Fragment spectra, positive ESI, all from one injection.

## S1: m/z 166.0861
++++ (over 70%) | 120.081 [C8H10N+ loss of CH2O2]
+++ (30 to 70%) | 84.960; 70.065 [C4H8N+ loss of C5H4O2]
++ (10 to 30%) | 142.967; 139.076 [C8H11O2+ loss of HCN]; 123.044 [C7H7O2+ loss of C2H5N]; 121.086; 121.065 [C8H9O+ loss of CH3NO]; 102.970; 84.081 [C5H10N+ loss of C4H2O2]; 60.056
+ (up to 10%) | 166.088; 149.061; 149.024; 132.082; 129.104; 126.055 [C6H8NO2+ loss of C3H4]; 125.073; 125.061 [C7H9O2+ loss of C2H3N]; 121.101; 120.982; 107.086 [C8H11+ loss of CHNO2]; 107.049 [C7H7O+ loss of C2H5NO]; 103.054 [C8H7+ loss of CH5NO2]; 97.065 [C6H9O+ loss of C3H3NO]; 93.070 [C7H9+ loss of C2H3NO2]; 86.097; 67.055 [C5H7+ loss of C4H5NO2]
Annotation: Ion C9H12NO2+, likely [M+H]+ of C9H11NO2; structure open. RT 1.6 min.
Ranked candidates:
Cinnamic acid, O=C(O)C=Cc1ccccc1 as [M+NH4]+: 0.10
Phenylalanine, NC(Cc1ccccc1)C(=O)O as [M+H]+: 0.03
none of these: 0.87

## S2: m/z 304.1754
++++ (over 70%) | 304.175 [C14H26NO6+ precursor]; 110.071; 85.028 [C4H5O2+]
+++ (30 to 70%) | 86.096 [C5H12N+]; 70.065 [C4H8N+]
++ (10 to 30%) | 245.106; 227.095; 199.100 [C13H13NO+•]; 173.095 [C12H13O+ loss of C2H13NO5]; 161.083 [C10H11NO+•]; 145.100; 143.072 [C10H9N+•]; 136.076 [C8H10NO+ loss of C6H16O5]; 130.088; 129.104; 125.061; 120.082; 116.071 [C5H10NO2+ loss of C9H16O4]; 115.077; 113.071; 87.101; 84.081 [C5H10N+]; 84.044 [C4H6NO+]; 74.061 [C3H8NO+]; 72.081 [C4H10N+]; 69.071 [C5H9+]; 60.081 [C3H10N+]; 56.050 [C3H6N+]
Annotation: acylcarnitine; CAR 7:1;O2; C14H25NO6; [M+H]+. RT 1.5 min.

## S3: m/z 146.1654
++++ (over 70%) | 72.081 [C4H10N+ loss of C3H10N2]
++ (10 to 30%) | 146.165 [C7H20N3+ precursor]; 129.139 [C7H17N2+ loss of NH3]; 112.112; 84.081
+ (up to 10%) | 130.086; 130.050; 123.965; 113.115; 102.055; 84.044; 75.092 [C3H11N2+ loss of C4H9N]; 73.084; 58.066 [C3H8N+ loss of C4H12N2]
Annotation: spermidine, C7H19N3, [M+H]+, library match (level 2). SMILES NCCCCNCCCN A positional isomer or stereoisomer could give the same spectrum. RT 1.7 min.

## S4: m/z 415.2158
++++ (over 70%) | 86.096 [C5H12N+]; 70.065 [C4H8N+]
+++ (30 to 70%) | 229.158 [C16H21O+ loss of C2H10N4O6]; 72.081 [C4H10N+]
++ (10 to 30%) | 229.119 [C10H17N2O4+ loss of C8H14N2O3]; 215.139 [C10H19N2O3+]; 147.115; 143.120; 136.076 [C8H10NO+]; 129.102 [C6H13N2O+]; 120.082; 116.071 [C5H10NO2+]; 110.071 [C5H8N3+]; 84.082 [C5H10N+]; 84.045 [C4H6NO+]
+ (up to 10%) | 283.144 [C17H19N2O2+ loss of CH12N2O5]; 244.166 [C11H22N3O3+ loss of C7H9NO4]; 230.158; 201.124 [C9H17N2O3+]; 189.127 [C13H17O+]; 187.072 [C7H11N2O4+]; 186.090; 173.131; 171.113 [C8H15N2O2+]; 159.076 [C6H11N2O3+]; 130.086 [C6H12NO2+]; 102.055 [C4H8NO2+]; 101.072 [C4H9N2O+]
Annotation: Ion C18H31N4O7+, likely [M+H]+ of C18H30N4O7; structure open. RT 1.7 min.

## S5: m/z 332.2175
++++ (over 70%) | 187.144 [C9H19N2O2+ loss of C6H11NO3]
++ (10 to 30%) | 215.139 [C10H19N2O3+ loss of C5H11NO2]; 188.148; 101.071 [C4H9N2O+]; 86.096 [C5H12N+]; 70.065 [C4H8N+]
+ (up to 10%) | 216.143; 187.110; 159.091; 147.115; 143.120; 142.125; 136.076; 130.088; 129.102 [C6H13N2O+]; 120.082; 116.072; 87.100; 84.081 [C5H10N+]; 84.045 [C4H6NO+]; 74.060 [C3H8NO+]; 72.081 [C4H10N+]; 56.050
Annotation: Ion C15H30N3O5+, likely [M+H]+ of C15H29N3O5; structure open. Class: Carboxylic acids and derivatives. RT 1.7 min.
Ranked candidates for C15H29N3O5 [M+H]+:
Thr-Leu-Val, CC(C)CC(NC(=O)C(N)C(C)O)C(=O)NC(C(=O)O)C(C)C: 0.16
Thr-Ile-Val, CCC(C)C(NC(=O)C(N)C(C)O)C(=O)NC(C(=O)O)C(C)C: 0.11
none of these: 0.73

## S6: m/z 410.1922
++++ (over 70%) | 72.081 [C4H10N+]
+++ (30 to 70%) | 229.118 [C10H17N2O4+ loss of C9H11NO3]; 201.124 [C9H17N2O3+]; 136.076 [C8H10NO+]
++ (10 to 30%) | 213.124 [C10H17N2O3+ loss of C9H11NO4]; 182.081 [C9H12NO3+]; 120.081 [C8H10N+]; 102.055 [C4H8NO2+]; 86.097 [C5H12N+]; 70.065 [C4H8N+]
+ (up to 10%) | 293.118; 249.159; 247.107; 230.122; 228.136; 202.130; 183.115; 166.089; 165.057; 130.087 [C6H12NO2+]; 129.104; 116.072; 110.072 [C5H8N3+]; 104.054; 87.056 [C3H7N2O+]; 84.082 [C5H10N+]; 84.045 [C4H6NO+]; 73.085
Annotation: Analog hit: Glu-Val-Phe | CC(C)C(NC(=O)C(N)CCC(=O)O)C(=O)NC(Cc1ccccc1)C(=O)O | [M+H]+ | delta +15.9949 | +O. 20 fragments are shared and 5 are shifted. Ion C19H28N3O7+, neutral C19H27N3O7. Treat the relationship as a lead only. RT 1.5 min.

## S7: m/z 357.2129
++++ (over 70%) | 70.065 [C4H8N+]
+++ (30 to 70%) | 229.154 [C11H21N2O3+ loss of C5H8N2O2]; 116.071 [C5H10NO2+]; 86.096 [C5H12N+]; 72.081 [C4H10N+]
++ (10 to 30%) | 242.149 [C11H20N3O3+ loss of C5H9NO2]; 226.119 [C10H16N3O3+ loss of C6H13NO2]; 224.140 [C11H18N3O2+ loss of C5H11NO3]; 214.155 [C10H20N3O2+ loss of C6H9NO3]; 209.096; 197.129 [C10H17N2O2+ loss of C6H12N2O3]; 196.148; 181.097 [C9H13N2O2+ loss of C7H16N2O3]; 132.102 [C6H14NO2+]; 129.103 [C6H13N2O+]; 129.066 [C5H9N2O2+]; 118.088; 84.081 [C5H10N+]; 84.044 [C4H6NO+]
+ (up to 10%) | 243.133 [C11H19N2O4+ loss of C5H10N2O]; 230.158; 215.139 [C10H19N2O3+ loss of C6H10N2O2]; 189.127 [C13H17O+ loss of C3H12N4O4]; 175.087 [C10H11N2O+ loss of C6H18N2O4]; 143.120; 115.087 [C5H11N2O+]; 110.071 [C5H8N3+]; 101.071 [C4H9N2O+]
Annotation: Ion C16H29N4O5+, likely [M+H]+ of C16H28N4O5; structure open. Class: Carboxylic acids and derivatives. RT 1.6 min.
Ranked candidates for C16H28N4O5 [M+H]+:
Gln-Leu-Pro, CC(C)CC(NC(=O)C(N)CCC(N)=O)C(=O)N1CCCC1C(=O)O: 0.12
Gln-Ile-Pro, CCC(C)C(NC(=O)C(N)CCC(N)=O)C(=O)N1CCCC1C(=O)O: 0.08
none of these: 0.80

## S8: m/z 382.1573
++++ (over 70%) | 217.082 [C8H13N2O5+ loss of C9H11NO2]; 189.087 [C7H13N2O4+ loss of C10H11NO3]; 110.071 [C5H8N3+]
+++ (30 to 70%) | 201.127 [C14H17O+ loss of C3H7N3O6]; 173.128 [C8H17N2O2+]; 171.076 [C7H11N2O3+]; 166.086 [C9H12NO2+]; 156.079; 149.060 [C9H9O2+]; 129.066 [C5H9N2O2+]; 123.044 [C7H7O2+]; 120.081 [C8H10N+]; 86.096 [C5H12N+]; 74.060 [C3H8NO+]; 72.081 [C4H10N+]; 70.065 [C4H8N+]
++ (10 to 30%) | 218.089; 182.081 [C9H12NO3+]; 154.050 [C7H8NO3+]; 136.076 [C8H10NO+]; 129.104; 128.107 [C7H14NO+]; 126.055 [C6H8NO2+]; 121.065 [C8H9O+]; 116.072; 84.081 [C5H10N+]; 84.045 [C4H6NO+]; 60.045 [C2H6NO+]
Annotation: Ion C17H24N3O7+, likely [M+H]+ of C17H23N3O7; structure open. RT 1.6 min.
Ranked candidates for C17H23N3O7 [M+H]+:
Asp-Thr-Phe, CC(O)C(NC(=O)C(N)CC(=O)O)C(=O)NC(Cc1ccccc1)C(=O)O: 0.09
Ser-Glu-Phe, NC(CO)C(=O)NC(CCC(=O)O)C(=O)NC(Cc1ccccc1)C(=O)O: 0.07
Glu-Ser-Phe, NC(CCC(=O)O)C(=O)NC(CO)C(=O)NC(Cc1ccccc1)C(=O)O: 0.04
none of these: 0.80

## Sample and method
Source: Mus musculus
Acquired on: Q-Exactive
Preparation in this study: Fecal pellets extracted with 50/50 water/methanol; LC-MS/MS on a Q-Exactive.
Dose: 8 weeks
Genotype: LDLR knockout
Latitude and longitude as deposited: 32.84 N, 117.26 W
Treatment: intermittent hypoxia (IHH)
Extract: 50/50 water/methanol
Setting: In chamber
Medium: high-fat diet
Time: collection 17
Cage: 2
Material: feces
Project: Mouse Fecal Metabolites
Repository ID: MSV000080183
